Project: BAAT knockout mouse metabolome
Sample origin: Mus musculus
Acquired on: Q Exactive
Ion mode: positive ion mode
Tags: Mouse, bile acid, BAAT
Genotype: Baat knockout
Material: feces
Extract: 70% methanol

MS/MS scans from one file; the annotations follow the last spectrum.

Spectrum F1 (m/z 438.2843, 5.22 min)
57.034 3
58.065 1
60.081 14 C3H10N+
67.054 2
84.081 1
85.028 100 C4H5O2+
93.070 1
95.085 2
107.085 2
111.044 2
123.044 56 C7H7O2+
137.059 2
144.102 5 C7H14NO2+
149.060 2
163.075 5 C10H11O2+
249.184 2
277.179 13 C17H25O3+ loss of C7H15NO3
295.190 1
379.211 6 C21H31O6+ loss of C3H9N
385.237 1
438.284 87 C24H40NO6+ (precursor)
Spectrum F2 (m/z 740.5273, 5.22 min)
55.054 4 C4H7+
69.070 5 C5H9+
72.081 58 C4H10N+
86.096 100 C5H12N+
112.112 2
157.133 56 C8H17N2O+
185.128 54 C9H17N2O2+
185.165 17 C10H21N2O+
199.180 6 C11H23N2O+
213.160 15 C11H21N2O2+
217.936 2
227.175 5 C12H23N2O2+
239.176 4
284.196 31 C14H26N3O3+
289.808 2
298.212 5 C15H28N3O3+
326.243 8 C17H32N3O3+
352.260 2
369.284 4
397.280 35
411.301 2
412.822 2
465.344 3
482.368 4
496.347 14 C25H46N5O5+
510.365 26 C26H48N5O5+
518.948 2
609.433 14 C31H57N6O6+ loss of C6H13NO2
Spectrum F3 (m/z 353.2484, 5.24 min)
55.054 12 C4H7+
69.070 9 C5H9+
81.070 19 C6H9+
93.070 13 C7H9+
95.086 15 C7H11+
105.070 10 C8H9+
107.086 11 C8H11+
109.101 9 C8H13+
119.085 9 C9H11+
123.081 9 C8H11O+
129.070 23 C10H9+
143.086 21 C11H11+
145.101 10 C11H13+
155.085 17 C12H11+ loss of C12H22O2
157.101 11 C12H13+ loss of C12H20O2
169.101 14 C13H13+ loss of C11H20O2
170.109 19 C13H14+•
184.124 9 C14H16+•
196.125 12 C15H16+•
209.133 9 C16H17+ loss of C8H16O2
211.148 32 C16H19+ loss of C8H14O2
237.165 8
252.188 14 C19H24+•
253.159 25 C18H21O+ loss of C6H12O
271.169 17 C18H23O2+ loss of C6H10
297.184 9 C20H25O2+ loss of C4H8
335.237 21 C24H31O+ loss of H2O
353.247 100 C24H33O2+ (precursor)
Spectrum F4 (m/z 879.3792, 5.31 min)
72.081 10 C4H10N+
86.097 4
89.038 6 C7H5+
98.060 6 C5H8NO+
115.086 5 C5H11N2O+
117.033 21 C8H5O+
137.060 4
145.028 69 C9H5O2+
149.059 10 C9H9O2+
177.054 100 C10H9O3+
201.054 5 C12H9O3+
233.059 4 C16H9O2+
265.154 28 C14H21N2O3+
291.134 21 C15H19N2O4+
292.072 4
293.079 5
307.096 10 C19H15O4+
308.068 7
323.090 8 C19H15O5+
325.106 15 C19H17O5+
351.086 25 C20H15O6+
356.404 4
413.203 4
439.185 11 C24H27N2O6+
589.254 10 C33H37N2O8+
615.234 9 C34H35N2O9+
703.332 23 C38H47N4O9+ loss of C10H8O3
879.375 5 C48H55N4O12+ (precursor)
Spectrum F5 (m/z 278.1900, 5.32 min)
58.065 5 C3H8N+
60.024 2
67.054 4
69.070 3
79.054 5
80.057 3
84.081 13 C5H10N+ loss of C15H14
91.060 6
91.066 4
93.070 5
103.055 2 C8H7+ loss of C12H17N
105.070 42 C8H9+ loss of C12H15N
106.074 2
117.070 31 C9H9+ loss of C11H15N
121.101 4
129.070 6 C10H9+ loss of C10H15N
135.117 4
155.085 8 C12H11+ loss of C8H13N
178.078 5 C14H10+•
179.085 6 C14H11+ loss of C6H13N
191.085 22 C15H11+ loss of C5H13N
203.085 7
204.094 4 C16H12+•
205.101 10 C16H13+ loss of C4H11N
218.109 9 C17H14+•
231.949 3
233.132 32 C18H17+ loss of C2H7N
278.190 100 C20H24N+ (precursor)
Spectrum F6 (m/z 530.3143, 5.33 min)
93.070 12 C7H9+
95.085 9 C7H11+
105.070 11 C8H9+
107.086 10 C8H11+
124.043 100 C3H10NO2S+
143.085 12 C11H11+
145.101 17 C11H13+
157.101 12 C12H13+
159.117 18 C12H15+
171.116 10 C13H15+
183.117 13 C14H15+
185.132 13 C14H17+
194.048 15 C6H12NO4S+
199.148 14 C15H19+
209.133 12 C16H17+
211.147 9 C16H19+
222.079 11 C8H16NO4S+
227.142 9 C16H19O+
253.195 41 C19H25+
255.210 31 C19H27+
271.206 18 C19H27O+
293.227 13
317.226 10 C24H29+
335.236 32 C24H31O+ loss of C3H17NO6S
458.272 29 C27H40NO3S+ loss of H8O4
476.282 31 C27H42NO4S+ loss of 3 H2O
494.292 12 C27H44NO5S+ loss of 2 H2O
512.303 12 C27H46NO6S+ loss of H2O
Spectrum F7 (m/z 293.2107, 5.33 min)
55.054 29 C4H7+
67.054 47 C5H7+
69.070 28 C5H9+
79.054 46 C6H7+
81.070 64 C6H9+
83.049 9 C5H7O+
83.085 12 C6H11+
93.070 39 C7H9+
95.049 10 C6H7O+ loss of C12H22O2
95.085 40 C7H11+ loss of C11H18O3
97.065 12 C6H9O+ loss of C12H20O2
101.060 37 C5H9O2+ loss of C13H20O
105.070 20 C8H9+ loss of C10H20O3
107.085 29 C8H11+ loss of C10H18O3
109.101 21 C8H13+ loss of C10H16O3
119.085 19 C9H11+ loss of C9H18O3
121.101 24 C9H13+ loss of C9H16O3
133.101 17 C10H13+ loss of C8H16O3
135.116 10 C10H15+ loss of C8H14O3
145.101 11 C11H13+ loss of C7H16O3
149.096 11 C10H13O+ loss of C8H16O2
151.112 10 C10H15O+ loss of C8H14O2
153.091 10 C9H13O2+ loss of C9H16O
159.116 9 C12H15+ loss of C6H14O3
163.111 9 C11H15O+ loss of C7H14O2
265.217 9
275.200 52 C18H27O2+ loss of H2O
293.211 100 C18H29O3+ (precursor)
Spectrum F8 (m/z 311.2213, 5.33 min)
55.054 31 C4H7+
67.054 49 C5H7+
69.070 30 C5H9+
71.049 10 C4H7O+
79.054 34 C6H7+
81.070 64 C6H9+
83.049 8 C5H7O+
83.085 14 C6H11+
93.070 37 C7H9+
95.085 43 C7H11+
97.065 11 C6H9O+
97.101 11 C7H13+
105.070 16 C8H9+
107.085 22 C8H11+
109.101 27 C8H13+
119.086 14 C9H11+ loss of C9H20O4
121.101 26 C9H13+ loss of C9H18O4
131.085 11 C10H11+ loss of C8H20O4
133.101 15 C10H13+ loss of C8H18O4
135.117 8 C10H15+ loss of C8H16O4
145.101 11 C11H13+ loss of C7H18O4
147.117 11 C11H15+ loss of C7H16O4
149.096 8 C10H13O+ loss of C8H18O3
153.091 11 C9H13O2+ loss of C9H18O2
167.106 12 C10H15O2+ loss of C8H16O2
257.189 9 C18H25O+ loss of 3 H2O
275.200 55 C18H27O2+ loss of 2 H2O
293.211 100 C18H29O3+ loss of H2O
Spectrum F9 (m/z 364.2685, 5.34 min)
55.054 12 C4H7+
67.054 23 C5H7+
69.070 12 C5H9+
79.054 13 C6H7+
81.070 31 C6H9+
83.085 6 C6H11+
93.070 21 C7H9+
95.085 19 C7H11+
97.101 7 C7H13+
105.070 9 C8H9+
107.085 9 C8H11+
109.101 14 C8H13+
119.085 8 C9H11+
121.101 14 C9H13+
131.085 6 C10H11+
133.102 9 C10H13+
135.117 6 C10H15+
145.101 8 C11H13+
147.117 7 C11H15+
153.091 5 C9H13O2+
159.116 5 C12H15+
173.117 7 C9H17O3+ loss of C9H21NO3
173.132 5 C13H17+ loss of C5H21NO6
257.189 7
265.216 7 C17H29O2+ loss of CH9NO4
275.200 42 C18H27O2+ loss of H11NO4
293.211 100 C18H29O3+ loss of H9NO3
311.221 52 C18H31O4+ loss of 2 H2O + NH3
Spectrum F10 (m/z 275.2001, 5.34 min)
55.054 10 C4H7+
67.054 19 C5H7+
69.070 8 C5H9+
79.054 19 C6H7+ loss of C12H20O2
81.070 22 C6H9+ loss of C12H18O2
83.085 5 C6H11+ loss of C12H16O2
93.070 15 C7H9+ loss of C11H18O2
95.085 14 C7H11+ loss of C11H16O2
105.070 27 C8H9+ loss of C10H18O2
107.049 5 C7H7O+ loss of C11H20O
107.085 14 C8H11+ loss of C10H16O2
109.101 5 C8H13+ loss of C10H14O2
117.069 7 C9H9+ loss of C9H18O2
119.085 21 C9H11+ loss of C9H16O2
121.101 8 C9H13+ loss of C9H14O2
131.085 12 C10H11+ loss of C8H16O2
133.101 26 C10H13+ loss of C8H14O2
135.080 5 C9H11O+ loss of C9H16O
145.101 13 C11H13+ loss of C7H14O2
147.117 17 C11H15+ loss of C7H12O2
149.096 10 C10H13O+ loss of C8H14O
157.101 5 C12H13+ loss of C6H14O2
159.117 8 C12H15+ loss of C6H12O2
161.132 5 C12H17+ loss of C6H10O2
163.111 5 C11H15O+ loss of C7H12O
173.132 6 C13H17+ loss of C5H10O2
257.189 9 C18H25O+ loss of H2O
275.200 100 C18H27O2+ (precursor)
Spectrum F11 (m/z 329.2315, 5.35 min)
55.054 14 C4H7+
67.054 27 C5H7+
69.070 19 C5H9+
71.049 6 C4H7O+
79.054 18 C6H7+
81.070 46 C6H9+
83.085 7 C6H11+
93.070 24 C7H9+
95.085 29 C7H11+
97.065 6 C6H9O+
97.101 8 C7H13+
105.070 8 C8H9+
107.086 11 C8H11+
109.101 16 C8H13+
119.086 10 C9H11+
121.101 19 C9H13+
133.101 12 C10H13+ loss of C8H20O5
135.117 7 C10H15+ loss of C8H18O5
145.101 6 C11H13+ loss of C7H20O5
147.117 7 C11H15+ loss of C7H18O5
153.091 6 C9H13O2+ loss of C9H20O3
159.117 6 C12H15+ loss of C6H18O5
167.107 6 C10H15O2+ loss of C8H18O3
257.189 8 C18H25O+ loss of H8O4
265.216 8 C17H29O2+ loss of CH2O2 + H2O
275.200 47 C18H27O2+ loss of 3 H2O
293.211 100 C18H29O3+ loss of 2 H2O
311.222 23 C18H31O4+ loss of H2O
Spectrum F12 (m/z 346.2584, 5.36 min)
55.054 22 C4H7+
57.034 8 C3H5O+
67.054 55 C5H7+
69.070 24 C5H9+
79.054 21 C6H7+
81.070 43 C6H9+
83.085 14 C6H11+
93.070 27 C7H9+
95.086 21 C7H11+
97.101 17 C7H13+
105.070 13 C8H9+
107.085 25 C8H11+
109.101 50 C8H13+
119.086 13 C9H11+
121.101 9 C9H13+
125.096 14 C8H13O+
133.101 17 C10H13+
145.101 9 C11H13+
155.107 17 C9H15O2+ loss of C9H21NO3
173.117 100 C9H17O3+ loss of C9H19NO2
189.112 13 C9H17O4+ loss of C9H19NO
195.138 13
228.048 12
229.051 45
257.190 9 C18H25O+ loss of H11NO4
275.056 9
275.200 43 C18H27O2+ loss of H9NO3
293.211 14 C18H29O3+ loss of 2 H2O + NH3
Spectrum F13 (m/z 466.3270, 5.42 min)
55.054 1
56.050 2
57.070 1
67.054 3
68.050 1
79.054 2
81.070 4 C6H9+
83.060 13 C4H7N2+
85.101 2
87.044 1
93.045 6 C5H5N2+
93.070 1
95.060 12 C5H7N2+
95.085 2
107.085 2
110.071 100 C5H8N3+
111.055 2
112.087 4 C5H10N3+
113.096 1
119.085 1
156.077 19 C6H10N3O2+
222.161 1
420.322 8 C24H42N3O3+ loss of CH2O2
421.306 2
466.327 92 C25H44N3O5+ (precursor)
Spectrum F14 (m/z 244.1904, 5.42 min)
55.054 15 C4H7+ loss of C9H19NO3
57.070 9 C4H9+ loss of C9H17NO3
67.054 7 C5H7+ loss of C8H19NO3
69.070 10 C5H9+ loss of C8H17NO3
70.066 2
71.085 3
72.081 2
79.054 4 C6H7+ loss of C7H19NO3
81.070 14 C6H9+ loss of C7H17NO3
83.085 21 C6H11+ loss of C7H15NO3
93.070 8 C7H9+ loss of C6H17NO3
95.085 13 C7H11+ loss of C6H15NO3
97.064 4
97.101 10 C7H13+ loss of C6H13NO3
100.075 3
107.085 9 C8H11+ loss of C5H15NO3
110.096 3
111.080 3
121.101 7 C9H13+ loss of C4H13NO3
124.113 4
128.106 3
163.148 11 C12H19+ loss of CH7NO3
180.175 22 C12H22N+ loss of CH2O2 + H2O
181.158 5 C12H21O+ loss of CH5NO2
198.185 3
208.170 3
226.157 5
226.180 100 C13H24NO2+ loss of H2O
Spectrum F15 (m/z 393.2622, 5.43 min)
55.054 7
67.054 11
79.054 7 C6H7+
81.070 13 C6H9+
91.054 10 C7H7+
91.067 8
93.070 15 C7H9+
95.086 16 C7H11+
105.070 20 C8H9+
107.085 15 C8H11+
119.086 8 C9H11+
135.081 11 C9H11O+
143.085 8 C11H11+
145.101 13 C11H13+
147.117 7 C11H15+
157.101 9 C12H13+
159.117 12 C12H15+
171.117 11 C13H15+
185.132 9 C14H17+
197.132 9 C15H17+ loss of C8H20O5
279.210 7 C21H27+ loss of C2H10O5
281.190 14
311.238 9 C22H31O+ loss of CH6O4
321.221 20 C23H29O+ loss of H8O4
339.231 38 C23H31O2+ loss of 3 H2O
357.244 25
375.252 100 C23H35O4+ loss of H2O
393.267 7 C23H37O5+ (precursor)
Spectrum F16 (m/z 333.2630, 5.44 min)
55.054 25 C4H7+
67.054 79 C5H7+
69.070 35 C5H9+
71.049 7 C4H7O+
79.054 27 C6H7+
81.070 100 C6H9+
83.085 14 C6H11+
93.070 35 C7H9+
95.085 87 C7H11+
97.065 7 C6H9O+
97.101 12 C7H13+
105.070 8 C8H9+
107.086 19 C8H11+
109.101 38 C8H13+
119.086 7 C9H11+
121.101 22 C9H13+
123.117 18 C9H15+
131.085 7 C10H11+
133.101 10 C10H13+
135.117 15 C10H15+ loss of C8H22O5
137.133 8 C10H17+ loss of C8H20O5
145.101 6 C11H13+ loss of C7H24O5
147.117 8 C11H15+ loss of C7H22O5
161.132 6 C12H17+ loss of C6H20O5
243.211 10 C18H27+ loss of H10O5
261.221 26 C18H29O+ loss of H8O4
279.232 93 C18H31O2+ loss of 3 H2O
297.243 12 C18H33O3+ loss of 2 H2O
Spectrum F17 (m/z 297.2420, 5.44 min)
55.054 27 C4H7+
67.054 67 C5H7+
69.070 39 C5H9+
71.049 9 C4H7O+
79.054 26 C6H7+
81.070 84 C6H9+
83.085 14 C6H11+
84.081 7
85.065 7 C5H9O+
93.070 34 C7H9+
95.085 78 C7H11+
97.065 8 C6H9O+
97.101 12 C7H13+
105.070 9 C8H9+ loss of C10H24O3
107.085 22 C8H11+ loss of C10H22O3
109.101 39 C8H13+ loss of C10H20O3
119.086 8 C9H11+ loss of C9H22O3
121.101 21 C9H13+ loss of C9H20O3
123.117 16 C9H15+ loss of C9H18O3
133.101 7 C10H13+ loss of C8H20O3
135.117 16 C10H15+ loss of C8H18O3
137.132 9 C10H17+ loss of C8H16O3
147.117 8 C11H15+ loss of C7H18O3
161.132 9 C12H17+ loss of C6H16O3
243.211 9 C18H27+ loss of 3 H2O
261.221 24 C18H29O+ loss of 2 H2O
279.232 100 C18H31O2+ loss of H2O
297.243 23 C18H33O3+ (precursor)
Spectrum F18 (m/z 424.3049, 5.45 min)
55.055 3 C4H7+
81.070 6 C6H9+
93.070 5 C7H9+
95.085 5 C7H11+
105.070 4 C8H9+
107.085 5 C8H11+
119.086 6 C9H11+
121.101 3 C9H13+
131.086 3 C10H11+
133.101 5 C10H13+
145.101 6 C11H13+
157.101 5 C12H13+
159.117 7 C12H15+
169.102 3 C13H13+
171.117 3 C13H15+
183.117 3 C14H15+
185.132 4 C14H17+
197.133 4 C15H17+
199.148 4 C15H19+
211.147 4 C16H19+
229.158 3
259.170 3
265.195 3
335.236 10 C24H31O+ loss of H11NO4
353.247 32 C24H33O2+ loss of H9NO3
371.258 100 C24H35O3+ loss of 2 H2O + NH3
389.267 5
424.307 12 C24H42NO5+ (precursor)
Spectrum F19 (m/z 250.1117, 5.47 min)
69.070 28 C5H9+ loss of C6H7N5S
74.975 2
134.046 21 C5H4N5+ loss of C6H12S
146.143 2
152.056 4
158.082 2
165.023 8 C6H5N4S+ loss of C5H11N
167.026 2
182.049 100 C6H8N5S+ loss of C5H8
194.049 17 C7H8N5S+ loss of C4H8
250.112 76 C11H16N5S+ (precursor)
Spectrum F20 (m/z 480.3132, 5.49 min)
75.026 87 C3H7S+
79.054 8 C6H7+
81.070 7 C6H9+
92.053 13 C3H10NS+
93.070 10 C7H9+
95.086 11 C7H11+
104.107 14
105.070 10 C8H9+
107.085 17 C8H11+
108.048 13
119.085 11 C9H11+
133.101 8 C10H13+
143.085 7 C11H11+
145.101 14 C11H13+
147.116 9 C11H15+
157.101 9 C12H13+
159.117 8 C12H15+
185.132 7 C14H17+
199.148 14 C15H19+
209.132 7 C16H17+
213.164 15 C16H21+
227.142 9 C16H19O+
325.252 7
353.247 17 C24H33O2+ loss of C3H13NO2S
371.258 12
416.316 10
444.291 7 C27H42NO2S+ loss of 2 H2O
480.313 100 C27H46NO4S+ (precursor)
Spectrum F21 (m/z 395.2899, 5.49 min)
55.054 8 C4H7+
67.054 24 C5H7+
69.070 10 C5H9+
70.065 100 C4H8N+
79.054 9 C6H7+
81.070 22 C6H9+
87.092 34 C4H11N2+
88.075 16 C4H10NO+
91.054 7 C7H7+
93.070 10 C7H9+
95.085 8 C7H11+
105.070 11 C8H9+
107.049 6 C7H7O+
109.101 8 C8H13+
119.086 7 C9H11+
129.070 7 C10H9+
147.080 11 C10H11O+
151.075 7 C9H11O2+
163.075 6 C10H11O2+
175.112 7 C12H15O+
245.190 9 C17H25O+ loss of C5H14N2O3
271.120 12
272.129 8
330.243 11 C21H32NO2+ loss of CH7NO2
359.269 36 C22H35N2O2+ loss of 2 H2O
360.252 6 C22H34NO3+ loss of H2O + NH3
377.279 84 C22H37N2O3+ loss of H2O
395.291 46 C22H39N2O4+ (precursor)
Spectrum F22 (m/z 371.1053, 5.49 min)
70.065 14 C4H8N+
79.054 3
81.070 6 C6H9+
93.070 5 C7H9+
95.085 4 C7H11+
105.070 6 C8H9+
107.086 5 C8H11+
116.071 13 C5H10NO2+
119.086 4 C9H11+
131.085 3
133.101 3
145.101 5 C11H13+
147.117 3
157.101 3
159.117 5 C12H15+
166.065 3
182.060 12 C12H8NO+ loss of C7H11NO3S
194.060 6 C13H8NO+ loss of C6H11NO3S
197.132 3
199.148 3
213.164 3
228.047 100 C13H10NOS+ loss of C6H9NO3
255.210 4
256.042 5 C14H10NO2S+ loss of C5H9NO2
274.053 15 C14H12NO3S+ loss of C5H7NO
335.238 3
353.247 8
371.105 19 C19H19N2O4S+ (precursor)

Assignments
F1 (438.2843): Level 3: CAR 17:4;O2 | C24H39NO6 | [M+H]+. Only the carbons, unsaturation and extra oxygens of the chain are known.
F2 (740.5273): Ion C37H70N7O8+, likely [M+H]+ of C37H69N7O8; structure open. Likely class: Carboxylic acids and derivatives.
F3 (353.2484): The ion is C24H33O2+. May be an in-source fragment.
F4 (879.3792): Ion C48H55N4O12+, likely [M+H]+ of C48H54N4O12; structure open.
Candidates for C48H54N4O12 [M+H]+, with the chance of each: COc1cc(C=CC(=O)NCCCCNC(=O)C=Cc2cc(OC)c3c(c2)C(C(=O)NCCCCNC(=O)C=Cc2ccc(O)c(OC)c2)C(c2ccc(O)c(OC)c2)O3)ccc1O (in silico) (0.14) | none of these (0.86)
F5 (278.1900): Level 3: C20H23N | [M+H]+ | Amitriptyline or isomer | CN(C)CCC=C1c2ccccc2CCc2ccccc21
F6 (530.3143): Ion C27H48NO7S+, likely [M+H]+ of C27H47NO7S; structure open.
F7 (293.2107): The ion is C18H29O3+. Possibly an in-source product of F8.
F8 (311.2213): The ion is C18H31O4+.
F9 (364.2685): Ion C18H38NO6+, likely [M+NH4]+ of C18H34O6; structure open.
Candidates for C18H34O6 [M+NH4]+, with the chance of each: Phloionic acid, O=C(O)CCCCCCCC(O)C(O)CCCCCCCC(=O)O (0.46) | none of these (0.54)
F10 (275.2001): The ion is C18H27O2+. May be an in-source fragment.
F11 (329.2315): The ion is C18H33O5+. Likely class: Fatty Acyls.
F12 (346.2584): Ion C18H36NO5+, likely [M+NH4]+ of C18H32O5; structure open.
F13 (466.3270): The ion is C25H44N3O5+.
F14 (244.1904): Ion C13H26NO3+, likely [M+H]+ of C13H25NO3; structure open.
Candidates for C13H25NO3 [M+H]+, with the chance of each: 13-amino-13-oxotridecanoic acid, NC(=O)CCCCCCCCCCCC(=O)O (in silico) (0.21) | none of these (0.79)
F15 (393.2622): Level 3: related to the [M+H]+ ion of Digitoxigenin, CC12CCC(O)CC1CCC1C2CCC2(C)C(C3=CC(=O)OC3)CCC12O, with +H2O (+18.0106 Da). That gives C23H37O5+. Treat the relationship as a lead only.
F16 (333.2630): Ion C18H37O5+, likely [M+H]+ of C18H36O5; structure open. Likely class: Fatty Acyls.
Candidates for C18H36O5 [M+H]+, with the chance of each: CCCCCC(O)C(O)CC(O)CCCCCCCCC(=O)O (in silico) (0.05) | 9,10,13-trihydroxystearic acid, CCCCCC(O)CCC(O)C(O)CCCCCCCC(=O)O (0.04) | 9,12,13-trihydroxyoctadecanoic acid, CCCCCC(O)C(O)CCC(O)CCCCCCCC(=O)O (in silico) (0.03) | none of these (0.88)
F17 (297.2420): The ion is C18H33O3+.
F18 (424.3049): Putatively 3-Dehydrocholic acid (C24H38O5, [M+NH4]+): CC(CCC(=O)O)C1CCC2C3C(O)CC4CC(=O)CCC4(C)C3CC(O)C12C Regioisomers cannot be ruled out by MS2.
F19 (250.1117): Ion C11H16N5S+, likely [M+H]+ of C11H15N5S; structure open.
Candidates for C11H15N5S [M+H]+, with the chance of each: N-(3-methylbut-2-enyl)-2-methylsulfanyl-7H-purin-6-amine, CSc1nc(NCC=C(C)C)c2[nH]cnc2n1 (0.34) | none of these (0.66)
F20 (480.3132): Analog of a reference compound (CSCCNC1CCC2(C)C(C1)CC(O)C1C2CC(O)C2(C)C(C(C)CCC(=O)O)CCC12); mass difference -2.0157, -H2. That gives C27H45NO4S ([M+H]+). Treat the relationship as a lead only.
F21 (395.2899): The ion is C22H39N2O4+.
F22 (371.1053): Best ion formula, uncertain: C19H19N2O4S+.
